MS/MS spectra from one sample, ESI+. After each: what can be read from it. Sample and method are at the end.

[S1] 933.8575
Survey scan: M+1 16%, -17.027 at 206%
m/z 660.596:0.13  636.588:0.14[C40H78NO4+]  635.585:0.16  634.580:1.00[C40H76NO4+]  633.575:0.50  632.565:0.29  631.562:0.13  606.549:0.24[C38H72NO4+]  605.545:0.16  604.533:0.42[C38H70NO4+]  603.527:0.30  602.518:0.08  578.519:0.13  265.251:0.09[C18H33O+]  109.101:0.10[C8H13+]  97.101:0.08[C7H13+]  95.085:0.14[C7H11+]  81.070:0.08[C6H9+].
Assignment: Composition C58H113N2O6+; not identified further. This ion alone may not settle the call. Confidence 0.98. RT = 935 s Energy setting: 27.

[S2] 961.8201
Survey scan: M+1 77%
m/z 961.813:1.00[C61H110NaO6+ precursor]  681.576:0.16  664.616:0.03  663.616:0.02[C41H84NaO4+]  662.606:0.07  661.600:0.07[C41H82NaO4+]  660.595:0.03  659.593:0.08  633.570:0.02[C39H78NaO4+]  621.481:0.12[C39H66NaO4+]  606.542:0.03  605.536:0.02  604.528:0.03  603.522:0.03  599.499:0.04  106.866:0.03  95.085:0.03[C7H11+]  81.069:0.03[C6H9+].
Assignment: Ion formula probably C61H110NaO6+. RT = 937 s Energy setting: 27.

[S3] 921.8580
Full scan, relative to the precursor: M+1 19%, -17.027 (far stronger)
m/z 648.588:0.20[C41H78NO4+]  647.584:0.14[C37H79N2O6+]  639.527:0.22[C37H71N2O6+]  624.587:0.42[C39H78NO4+]  623.583:0.41  622.574:1.00[C39H76NO4+]  621.569:0.82  620.563:0.68[C39H74NO4+]  619.557:0.31  606.540:0.41[C38H72NO4+]  605.538:0.65[C34H73N2O6+]  604.534:0.22  578.511:0.23[C36H68NO4+]  577.507:0.24[C32H69N2O6+]  576.505:0.15  97.101:0.17[C7H13+]  95.085:0.22[C7H11+]  81.069:0.20[C6H9+].
Assignment: Composition C57H113N2O6+; not identified further. This ion alone may not settle the call. Confidence 0.98. RT = 938 s Energy setting: 27.

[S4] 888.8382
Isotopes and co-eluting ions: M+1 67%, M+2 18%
m/z 603.530:0.30[C39H71O4+]  601.515:0.86  591.574:1.00[C39H75O3+]  591.529:0.36[C38H71O4+]  589.558:0.95[C39H73O3+]  589.513:0.36[C38H69O4+]  575.501:0.11[C37H67O4+]  265.251:0.16[C18H33O+]  135.116:0.11[C10H15+]  123.116:0.10[C9H15+]  121.100:0.10[C9H13+]  111.116:0.09[C8H15+]  109.100:0.16[C8H13+]  97.101:0.24[C7H13+]  95.085:0.25[C7H11+]  85.101:0.53[C6H13+]  83.085:0.21[C6H11+]  81.070:0.22[C6H9+].
Assignment: Ion formula probably C57H110NO5+. RT = 941 s Energy setting: 27.

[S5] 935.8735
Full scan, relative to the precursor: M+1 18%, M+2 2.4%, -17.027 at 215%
m/z 662.603:0.47[C42H80NO4+]  661.600:0.45[C38H81N2O6+]  660.597:0.22  653.544:0.20[C38H73N2O6+]  638.603:0.60[C40H80NO4+]  637.600:0.69  636.590:1.00[C40H78NO4+]  635.585:1.00  634.580:0.62[C40H76NO4+]  633.573:0.37  623.498:0.19  606.542:0.52[C38H72NO4+]  605.538:0.63[C34H73N2O6+]  604.534:0.34  578.510:0.39[C36H68NO4+]  577.507:0.61[C32H69N2O6+]  576.503:0.38  95.085:0.33[C7H11+].
Assignment: Composition C58H115N2O6+; not identified further. This ion alone may not settle the call. Confidence 0.98. RT = 942 s Energy setting: 27.

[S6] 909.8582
m/z 636.587:0.49[C40H78NO4+]  635.584:0.43  634.580:0.24  627.528:0.94[C36H71N2O6+]  625.512:0.75  610.571:0.64[C38H76NO4+]  609.568:0.78  608.559:0.95[C38H74NO4+]  607.554:1.00  606.550:0.44  605.546:0.59[C34H73N2O6+]  603.530:0.33[C34H71N2O6+]  580.525:0.37[C36H70NO4+]  579.522:0.56  578.519:0.35  109.101:0.18[C8H13+]  101.085:0.28  95.085:0.25[C7H11+].
Assignment: Composition C56H113N2O6+; not identified further. This ion alone may not settle the call. Confidence 0.98. RT = 944 s Energy setting: 27.

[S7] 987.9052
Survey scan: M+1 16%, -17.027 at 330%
m/z 690.634:0.92[C44H84NO4+]  689.631:1.00[C40H85N2O6+]  688.626:0.49[C44H82NO4+]  687.617:0.11  602.509:0.33  601.506:0.66[C34H69N2O6+]  600.503:0.40  599.500:0.08[C34H67N2O6+]  264.239:0.10  263.236:0.10[C18H31O+]  149.131:0.06[C11H17+]  123.116:0.08[C9H15+]  121.100:0.07[C9H13+]  110.104:0.05  109.101:0.14[C8H13+]  96.088:0.05  95.085:0.19[C7H11+]  81.070:0.13[C6H9+].
Assignment: Composition C62H119N2O6+; not identified further. This ion alone may not settle the call. Confidence 0.97. RT = 945 s Energy setting: 27.

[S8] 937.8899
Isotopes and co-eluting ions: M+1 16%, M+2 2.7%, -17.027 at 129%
m/z 681.575:0.27  664.619:0.75[C42H82NO4+]  663.615:0.85  662.612:0.40  657.575:0.27[C38H77N2O6+]  655.559:0.33[C38H75N2O6+]  638.603:0.82[C40H80NO4+]  637.599:1.00  636.594:0.62[C40H78NO4+]  635.589:0.36[C41H79O4+]  625.510:0.26  597.481:0.43  580.525:0.55[C36H70NO4+]  579.522:0.90  578.519:0.60  109.101:0.21[C8H13+]  97.101:0.21[C7H13+]  95.085:0.28[C7H11+].
Assignment: Composition C58H117N2O6+; not identified further. This ion alone may not settle the call. Confidence 0.97. RT = 962 s Energy setting: 27.

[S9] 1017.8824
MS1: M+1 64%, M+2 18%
m/z 1017.875:1.00[C65H118NaO6+ precursor]  737.638:0.12  689.671:0.02  679.559:0.11  657.576:0.05  653.818:0.02  621.481:0.06[C39H66NaO4+]  406.455:0.02  406.418:0.03  338.971:0.02  275.012:0.02  156.026:0.02  113.100:0.03  113.096:0.04[C7H13O+].
Assignment: Ion formula probably C65H118NaO6+. RT = 963 s Energy setting: 27.

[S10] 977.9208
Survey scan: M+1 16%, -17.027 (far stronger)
m/z 697.607:0.41[C41H81N2O6+]  695.589:0.24[C41H79N2O6+]  680.650:0.39[C43H86NO4+]  679.648:0.59  678.635:0.82[C43H84NO4+]  677.631:1.00  676.623:0.51[C43H82NO4+]  675.622:0.38  673.607:0.20[C39H81N2O6+]  623.497:0.50  606.540:0.38[C38H72NO4+]  605.537:0.60[C34H73N2O6+]  604.535:0.32  601.516:0.26[C34H69N2O6+]  577.509:0.26[C32H69N2O6+]  576.504:0.21  109.101:0.24[C8H13+]  95.085:0.25[C7H11+].
Assignment: Composition C61H121N2O6+; not identified further. This ion alone may not settle the call. Confidence 0.98. RT = 970 s Energy setting: 27.

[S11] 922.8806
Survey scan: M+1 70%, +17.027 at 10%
m/z 677.640:0.17[C44H85O4+]  663.624:0.28[C43H83O4+]  649.608:1.00[C42H81O4+]  635.594:0.09[C41H79O4+]  623.583:0.05  621.575:0.06[C40H77O4+]  579.530:0.05[C37H71O4+]  565.513:0.05[C36H69O4+]  551.500:0.40[C35H67O4+]  537.484:0.18[C34H65O4+]  523.469:0.12[C33H63O4+]  509.451:0.05[C32H61O4+]  123.116:0.06[C9H15+]  109.100:0.09[C8H13+]  97.100:0.05[C7H13+]  95.085:0.12[C7H11+]  83.085:0.06[C6H11+]  81.069:0.06[C6H9+].
Assignment: [M+NH4]+ of TG 55:0, C58H112O6 (rule-based lipid annotation). RT = 977 s Energy setting: 27.

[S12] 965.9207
m/z 709.607:0.25  692.650:0.80[C44H86NO4+]  691.646:0.63  690.642:0.30  685.607:0.32[C40H81N2O6+]  683.590:0.36[C40H79N2O6+]  666.634:0.70[C42H84NO4+]  665.631:0.92  664.625:0.51[C42H82NO4+]  663.621:0.48[C43H83O4+]  625.512:0.32  597.481:0.45  580.524:0.53[C36H70NO4+]  579.522:1.00  578.519:0.63  575.501:0.23[C32H67N2O6+]  109.101:0.21[C8H13+]  95.085:0.26[C7H11+].
Assignment: Composition C60H121N2O6+; not identified further. This ion alone may not settle the call. Confidence 0.97. RT = 978 s Energy setting: 27.

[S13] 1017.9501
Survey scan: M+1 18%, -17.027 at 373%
m/z 794.553:0.27  737.636:0.28[C44H85N2O6+]  720.683:1.00[C46H90NO4+]  719.681:0.87[C47H91O4+]  718.669:0.88[C46H88NO4+]  717.665:0.96  716.661:0.32  679.565:0.29[C40H75N2O6+]  662.600:0.32[C42H80NO4+]  661.594:0.55  660.596:0.33  604.526:0.55[C38H70NO4+]  603.522:0.79[C34H71N2O6+]  329.965:0.26  148.856:0.45  148.846:0.46  148.834:0.34  95.085:0.47[C7H11+].
Assignment: Composition C64H125N2O6+; not identified further. This ion alone may not settle the call. Confidence 0.97. RT = 982 s Energy setting: 27.

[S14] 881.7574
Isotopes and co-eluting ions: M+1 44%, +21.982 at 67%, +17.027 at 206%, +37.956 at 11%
m/z 881.749:1.00[C55H102NaO6+ precursor]  625.513:0.12[C39H70NaO4+]  618.215:0.03  603.533:0.06  599.496:0.13  577.514:0.07  407.728:0.03  407.692:0.03  380.208:0.03  369.046:0.03  217.964:0.03  83.085:0.02[C6H11+].
Assignment: C55H102NaO6+; most likely C55H102O6 as [M+Na]+. No structure assigned. Likely class: Glycerolipids. Confidence 0.92. RT = 994 s Energy setting: 27.

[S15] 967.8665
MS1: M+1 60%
m/z 967.860:1.00[C61H116NaO6+ precursor]  936.590:0.02  834.946:0.02  711.621:0.07[C45H84NaO4+]  689.641:0.04  685.608:0.07  663.624:0.04  599.499:0.09[C37H68NaO4+]  577.515:0.03  475.194:0.02  466.704:0.02  365.878:0.02  242.761:0.02  226.949:0.02  208.098:0.02  176.784:0.02  125.084:0.02  94.961:0.02.
Assignment: Ion formula probably C61H116NaO6+. RT = 1000 s Energy setting: 27.

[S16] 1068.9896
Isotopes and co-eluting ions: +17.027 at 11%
m/z 771.717:1.00[C51H95O4+]  599.499:0.54[C39H67O4+]  417.206:0.09  344.033:0.09  274.909:0.08  263.236:0.10[C18H31O+]  148.860:0.08  148.848:0.16  148.838:0.18  148.826:0.10  148.817:0.10  135.117:0.08[C10H15+]  133.100:0.09[C10H13+]  125.089:0.07  123.116:0.13[C9H15+]  113.033:0.09  95.970:0.08.
Assignment: C69H130NO6+; most likely C69H126O6 as [M+NH4]+. No structure assigned. Likely class: Glycerolipids. Confidence 1.00. RT = 1007 s Energy setting: 27.

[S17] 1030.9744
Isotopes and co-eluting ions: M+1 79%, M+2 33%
m/z 925.312:0.13  771.719:0.23[C51H95O4+]  759.723:0.24[C50H95O4+]  757.704:0.55[C50H93O4+]  733.701:1.00[C48H93O4+]  731.685:0.97[C48H91O4+]  719.421:0.15  673.609:0.17[C44H81O4+]  659.596:0.18[C43H79O4+]  631.562:0.29[C41H75O4+]  603.532:0.49[C39H71O4+]  575.500:0.75[C37H67O4+]  406.688:0.20  333.834:0.13  111.117:0.17[C8H15+]  109.101:0.14[C8H13+]  95.085:0.29[C7H11+]  83.085:0.16[C6H11+].
Assignment: Ion formula probably C66H128NO6+. RT = 1011 s Energy setting: 27.

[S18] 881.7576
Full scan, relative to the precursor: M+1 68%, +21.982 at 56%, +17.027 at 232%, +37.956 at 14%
m/z 881.749:1.00[C55H102NaO6+ precursor]  757.961:0.03  744.503:0.03  625.510:0.08[C39H70NaO4+]  603.534:0.04  599.497:0.12  597.482:0.03[C37H66NaO4+]  580.533:0.03  577.515:0.11  406.368:0.05  406.307:0.03  303.954:0.03  114.978:0.03  97.971:0.03  90.976:0.03  77.998:0.03.
Assignment: C55H102NaO6+; most likely C55H102O6 as [M+Na]+. No structure assigned. Likely class: Glycerolipids. Confidence 0.92. RT = 1019 s Energy setting: 27.

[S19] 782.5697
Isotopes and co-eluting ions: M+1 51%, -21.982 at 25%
m/z 184.072:1.00[C5H15NO4P+].
Assignment: [M+H]+ of PC 36:4, C44H80NO8P. Confidence 0.93. RT = 1023 s Energy setting: 27.

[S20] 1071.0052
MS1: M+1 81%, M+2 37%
m/z 799.752:0.10[C53H99O4+]  773.732:1.00[C51H97O4+]  771.717:0.84[C51H95O4+]  767.560:0.11  601.513:0.94[C39H69O4+]  575.501:0.11  519.843:0.10  452.295:0.11  407.494:0.12  338.994:0.10  310.812:0.10  263.235:0.13[C18H31O+]  121.100:0.09[C9H13+]  111.116:0.10[C8H15+]  109.100:0.14[C8H13+]  97.101:0.12[C7H13+]  95.085:0.17[C7H11+]  83.085:0.10[C6H11+].
Assignment: C69H132NO6+; most likely C69H128O6 as [M+NH4]+. No structure assigned. Confidence 0.97. RT = 1024 s Energy setting: 27.

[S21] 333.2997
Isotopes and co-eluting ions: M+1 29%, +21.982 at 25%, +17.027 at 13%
m/z 321.855:0.09  321.169:0.09  154.107:0.08  137.889:0.09  117.090:0.13[C6H13O2+]  103.893:0.07  89.059:0.11  85.101:1.00[C6H13+]  83.085:0.11[C6H11+].
Assignment: C19H41O4+; most likely C19H40O4 as [M+H]+. No structure assigned. Confidence 0.94. RT = 1056 s Energy setting: 27.
Candidates for C19H40O4 [M+H]+, with the chance of each: 1-[1-(1-decoxypropan-2-yloxy)propan-2-yloxy]propan-2-ol, CCCCCCCCCCOCC(C)OCC(C)OCC(C)O 0.26 | 2-[2-(2-tridecoxyethoxy)ethoxy]ethanol, CCCCCCCCCCCCCOCCOCCOCCO 0.11 | CC(CO)OCC(C)OCC(C)OC(C)(C)C(C)CC(C)(C)C 0.03 | not listed 0.60

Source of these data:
Organism or sample type: Helicoverpa armigera
Acquired on: Thermo Fusion Tribrid Orbitrap
Sample: material: whole larvae; method: positive mode; treatment: artificial diet (control); time: mid response (12-24 h); medium: artificial diet; sample source: Mid
Data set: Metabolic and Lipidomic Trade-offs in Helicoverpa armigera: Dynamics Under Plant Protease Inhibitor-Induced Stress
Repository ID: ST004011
